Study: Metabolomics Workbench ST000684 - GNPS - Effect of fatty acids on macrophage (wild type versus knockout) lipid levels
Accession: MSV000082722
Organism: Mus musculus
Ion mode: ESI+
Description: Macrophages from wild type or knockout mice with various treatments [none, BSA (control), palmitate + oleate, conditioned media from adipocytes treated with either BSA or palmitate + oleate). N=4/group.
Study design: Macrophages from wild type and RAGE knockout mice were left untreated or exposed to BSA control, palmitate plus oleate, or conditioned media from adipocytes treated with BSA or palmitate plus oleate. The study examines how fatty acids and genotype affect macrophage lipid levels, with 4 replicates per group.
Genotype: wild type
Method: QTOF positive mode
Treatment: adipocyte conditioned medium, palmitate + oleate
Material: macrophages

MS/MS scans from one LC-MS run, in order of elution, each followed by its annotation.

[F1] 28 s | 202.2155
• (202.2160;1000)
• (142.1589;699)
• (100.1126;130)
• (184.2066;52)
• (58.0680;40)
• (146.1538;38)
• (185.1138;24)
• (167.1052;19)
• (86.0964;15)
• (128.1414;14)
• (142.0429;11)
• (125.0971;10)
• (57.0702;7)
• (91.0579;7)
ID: C12H28NO+; most likely C12H27NO as [M+H]+. No structure assigned.
Candidates for C12H27NO [M+H]+, with the chance of each: 4-(dibutylamino)butan-2-ol, CCCCN(CCCC)CCC(C)O (in silico), p=16% | other, p=84%
Peak assignments: m/z 100.1126 C6H14N+ | m/z 142.1589 C9H20N+ (C3H8O lost) | m/z 146.1538 C8H20NO+ (C4H8 lost) | m/z 184.2066 C12H26N+ (H2O lost) | m/z 202.2160 C12H28NO+ (precursor)

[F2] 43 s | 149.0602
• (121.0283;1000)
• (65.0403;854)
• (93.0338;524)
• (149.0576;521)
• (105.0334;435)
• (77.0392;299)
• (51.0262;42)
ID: Composition C9H9O2+; not identified further.
Candidates for C9H10O3 [M+H-H2O]+, with the chance of each: Ethyl salicylate, CCOC(=O)c1ccccc1O, p=36% | 2-Ethoxybenzoic acid, CCOc1ccccc1C(=O)O, p=3% | other, p=61%
Peak assignments: m/z 77.0392 C6H5+ (C3H4O2 lost) | m/z 93.0338 C6H5O+ (C3H4O lost) | m/z 105.0334 C7H5O+ (C2H4O lost) | m/z 121.0283 C7H5O2+ (C2H4 lost)

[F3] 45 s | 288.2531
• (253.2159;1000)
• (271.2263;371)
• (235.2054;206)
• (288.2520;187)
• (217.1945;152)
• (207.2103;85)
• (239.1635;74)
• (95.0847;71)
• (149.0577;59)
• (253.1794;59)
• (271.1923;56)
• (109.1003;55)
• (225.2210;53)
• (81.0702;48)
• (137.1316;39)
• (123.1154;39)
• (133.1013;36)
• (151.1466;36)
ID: Composition C16H34NO3+; not identified further.
Peak assignments: m/z 81.0702 C6H9+ | m/z 95.0847 C7H11+ | m/z 109.1003 C8H13+ | m/z 207.2103 C15H27+ (CH7NO3 lost) | m/z 217.1945 C16H25+ (H9NO3 lost) | m/z 225.2210 C15H29O+ (CH5NO2 lost) | m/z 235.2054 C16H27O+ (2 H2O + NH3 lost) | m/z 253.2159 C16H29O2+ (H2O + NH3 lost) | m/z 271.2263 C16H31O3+ (NH3 lost) | m/z 288.2520 C16H34NO3+ (precursor)

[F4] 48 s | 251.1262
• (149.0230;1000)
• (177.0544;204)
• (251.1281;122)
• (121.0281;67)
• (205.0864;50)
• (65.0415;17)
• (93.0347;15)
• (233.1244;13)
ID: C14H19O4+; most likely C14H18O4 as [M+H]+. No structure assigned. Class: Benzene and substituted derivatives.
Candidates for C14H18O4 [M+H]+, with the chance of each: 2-O-butyl 1-O-ethyl benzene-1,2-dicarboxylate, CCCCOC(=O)c1ccccc1C(=O)OCC, p=29% | other, p=71%
Peak assignments: m/z 121.0281 C7H5O2+ | m/z 149.0230 C8H5O3+ | m/z 177.0544 C10H9O3+ (C4H10O lost) | m/z 205.0864 C12H13O3+ (C2H6O lost) | m/z 251.1281 C14H19O4+ (precursor)

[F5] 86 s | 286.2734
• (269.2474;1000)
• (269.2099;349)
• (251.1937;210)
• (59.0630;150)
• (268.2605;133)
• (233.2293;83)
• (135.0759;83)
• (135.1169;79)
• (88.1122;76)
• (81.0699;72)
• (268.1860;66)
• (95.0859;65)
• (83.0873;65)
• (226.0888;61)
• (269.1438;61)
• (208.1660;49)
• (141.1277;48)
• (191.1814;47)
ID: Composition C17H36NO2+; not identified further.
Peak assignments: m/z 81.0699 C6H9+ | m/z 88.1122 C5H14N+ | m/z 95.0859 C7H11+ | m/z 135.1169 C10H15+ | m/z 141.1277 C9H17O+ | m/z 269.2474 C17H33O2+ (NH3 lost)

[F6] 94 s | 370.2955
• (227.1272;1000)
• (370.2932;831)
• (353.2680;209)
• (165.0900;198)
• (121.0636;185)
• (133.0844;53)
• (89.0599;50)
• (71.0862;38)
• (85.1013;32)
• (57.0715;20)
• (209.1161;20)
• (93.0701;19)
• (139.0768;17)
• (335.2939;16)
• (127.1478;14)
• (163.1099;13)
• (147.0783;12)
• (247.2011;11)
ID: C21H40NO4+; most likely C21H36O4 as [M+NH4]+. No structure assigned.
Candidates for C21H36O4 [M+NH4]+, with the chance of each: CCCCCCC(C)(C)c1ccc(OCCOCCOCCO)cc1, p=43% | 2-[2-[2-(4-nonylphenoxy)ethoxy]ethoxy]ethanol, CCCCCCCCCc1ccc(OCCOCCOCCO)cc1, p=3% | other, p=54%
Peak assignments: m/z 165.0900 C10H13O2+ | m/z 227.1272 C12H19O4+ | m/z 353.2680 C21H37O4+ (NH3 lost) | m/z 370.2932 C21H40NO4+ (precursor)

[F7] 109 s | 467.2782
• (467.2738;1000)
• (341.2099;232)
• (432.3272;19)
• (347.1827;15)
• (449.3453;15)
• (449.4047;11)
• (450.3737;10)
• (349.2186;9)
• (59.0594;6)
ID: Composition C27H40NaO5+; not identified further. Another ion of the same compound would help confirm this.

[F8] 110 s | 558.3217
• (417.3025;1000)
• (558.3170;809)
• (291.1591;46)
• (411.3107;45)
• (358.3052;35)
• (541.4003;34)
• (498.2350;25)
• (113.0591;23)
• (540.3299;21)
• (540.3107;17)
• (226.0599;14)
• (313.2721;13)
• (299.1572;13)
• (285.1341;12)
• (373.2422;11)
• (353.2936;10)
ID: Composition C28H49NO8P+; not identified further. Class: Glycerophospholipids.
Peak assignments: m/z 291.1591 C17H23O4+ | m/z 411.3107 C24H43O5+ | m/z 417.3025 C26H41O4+ | m/z 558.3170 C28H49NO8P+ (precursor)

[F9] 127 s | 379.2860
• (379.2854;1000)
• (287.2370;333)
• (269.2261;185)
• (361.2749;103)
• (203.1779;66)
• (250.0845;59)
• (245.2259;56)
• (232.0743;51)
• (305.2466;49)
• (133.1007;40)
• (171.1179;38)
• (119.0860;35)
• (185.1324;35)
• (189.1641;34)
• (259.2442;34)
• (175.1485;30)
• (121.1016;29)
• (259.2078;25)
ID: Composition C23H39O4+; not identified further. Class: Glycerolipids.
Peak assignments: m/z 119.0860 C9H11+ | m/z 121.1016 C9H13+ | m/z 133.1007 C10H13+ | m/z 171.1179 C13H15+ | m/z 175.1485 C13H19+ | m/z 185.1324 C14H17+ | m/z 189.1641 C14H21+ | m/z 203.1779 C15H23+ | m/z 245.2259 C18H29+ | m/z 269.2261 C20H29+ | m/z 287.2370 C20H31O+ (C3H8O3 lost) | m/z 305.2466 C20H33O2+ (C3H6O2 lost) | m/z 361.2749 C23H37O3+ (H2O lost) | m/z 379.2854 C23H39O4+ (precursor)

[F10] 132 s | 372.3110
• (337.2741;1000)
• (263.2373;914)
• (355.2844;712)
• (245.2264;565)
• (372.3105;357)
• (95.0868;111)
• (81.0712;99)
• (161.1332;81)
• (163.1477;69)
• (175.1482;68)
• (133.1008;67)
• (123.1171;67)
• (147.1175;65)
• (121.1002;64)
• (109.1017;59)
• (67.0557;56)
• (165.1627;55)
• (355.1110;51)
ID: Composition C21H42NO4+; not identified further.
Peak assignments: m/z 109.1017 C8H13+ | m/z 121.1002 C9H13+ | m/z 123.1171 C9H15+ | m/z 133.1008 C10H13+ | m/z 147.1175 C11H15+ | m/z 161.1332 C12H17+ | m/z 163.1477 C12H19+ | m/z 165.1627 C12H21+ | m/z 175.1482 C13H19+ | m/z 245.2264 C18H29+ | m/z 263.2373 C18H31O+ | m/z 337.2741 C21H37O3+ (H2O + NH3 lost) | m/z 355.2844 C21H39O4+ (NH3 lost) | m/z 372.3105 C21H42NO4+ (precursor)

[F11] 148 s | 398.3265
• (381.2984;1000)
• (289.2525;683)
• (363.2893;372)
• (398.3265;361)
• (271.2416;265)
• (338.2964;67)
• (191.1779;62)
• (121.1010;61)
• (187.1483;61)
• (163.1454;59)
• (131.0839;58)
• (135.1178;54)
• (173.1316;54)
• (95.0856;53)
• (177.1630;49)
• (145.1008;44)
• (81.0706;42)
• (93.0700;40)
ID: Composition C23H44NO4+; not identified further. Class: Glycerolipids.
Peak assignments: m/z 81.0706 C6H9+ | m/z 93.0700 C7H9+ | m/z 95.0856 C7H11+ | m/z 121.1010 C9H13+ | m/z 135.1178 C10H15+ | m/z 145.1008 C11H13+ | m/z 173.1316 C13H17+ | m/z 177.1630 C13H21+ | m/z 187.1483 C14H19+ | m/z 271.2416 C20H31+ | m/z 289.2525 C20H33O+ | m/z 363.2893 C23H39O3+ (H2O + NH3 lost) | m/z 381.2984 C23H41O4+ (NH3 lost) | m/z 398.3265 C23H44NO4+ (precursor)

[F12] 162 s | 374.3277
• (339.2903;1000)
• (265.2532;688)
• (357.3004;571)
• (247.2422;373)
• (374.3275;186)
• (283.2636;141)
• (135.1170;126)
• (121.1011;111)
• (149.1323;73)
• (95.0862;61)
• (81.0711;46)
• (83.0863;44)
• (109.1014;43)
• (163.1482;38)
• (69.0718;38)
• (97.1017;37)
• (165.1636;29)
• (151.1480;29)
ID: Composition C21H44NO4+; not identified further.
Peak assignments: m/z 83.0863 C6H11+ | m/z 95.0862 C7H11+ | m/z 109.1014 C8H13+ | m/z 121.1011 C9H13+ | m/z 135.1170 C10H15+ | m/z 149.1323 C11H17+ | m/z 247.2422 C18H31+ | m/z 265.2532 C18H33O+ | m/z 283.2636 C18H35O2+ (C3H9NO2 lost) | m/z 339.2903 C21H39O3+ (H2O + NH3 lost) | m/z 357.3004 C21H41O4+ (NH3 lost) | m/z 374.3275 C21H44NO4+ (precursor)
